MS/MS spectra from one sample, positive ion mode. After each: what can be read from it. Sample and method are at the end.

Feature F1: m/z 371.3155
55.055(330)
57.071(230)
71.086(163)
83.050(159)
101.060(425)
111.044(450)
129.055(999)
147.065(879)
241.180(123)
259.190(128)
[M+H]+ of Di(2-ethylhexyl) adipate (C22H42O4); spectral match. CCCCC(CC)COC(=O)CCCCC(=O)OCC(CC)CCCC Regioisomers cannot be ruled out by MS2. RT 5.4 min.
Annotated peaks: 147.065 = C6H11O4+ | 129.055 = C6H9O3+ | 111.044 = C6H7O2+ | 101.060 = C5H9O2+ | 83.050 = C5H7O+ | 71.086 = C5H11+ | 57.071 = C4H9+ from *CCCC | 55.055 = C4H7+

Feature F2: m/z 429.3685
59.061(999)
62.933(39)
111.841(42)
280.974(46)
Ion formula C24H49N2O4+; adduct and structure open. Another ion of the same compound would help confirm this. RT 5.4 min.
Annotated peaks: 59.061 = C2H7N2+

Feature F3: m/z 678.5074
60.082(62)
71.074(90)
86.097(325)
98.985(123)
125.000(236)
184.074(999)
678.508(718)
Fragments are those of a phosphatidylcholine. Mass fits PC 28:0, C36H72NO8P, as [M+H]+. Sum composition; the individual chains are not resolved. RT 8.7 min.
Annotated peaks: 678.508 = C36H73NO8P+ precursor | 184.074 = C5H15NO4P+ | 125.000 = C2H6O4P+ | 98.985 = H4O4P+ | 86.097 = C5H12N+ | 60.082 = C3H10N+

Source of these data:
Species: Mus musculus
Instrument: Thermo Q Exactive HF hybrid Orbitrap
Preparation in this study: Lipid extraction (Vorkas method), resolubilised in isopropanol:acetonitrile:water; UPLC on CSH-C18, polarity-switching data-dependent MS/MS on Q Exactive HF, LipidBlast identification.
Treatment: vehicle
Material: Cultured cells
Sample metadata: vehicle: Vehicle; chromatography: HILIC; WatersTM CSH-C18 (2.1 x100 mm, 1.7 μm)
Dataset: Targeting Pancreatic Cancer Metabolic Dependencies through Glutamine Antagonism (Lipidomics mus musculus)
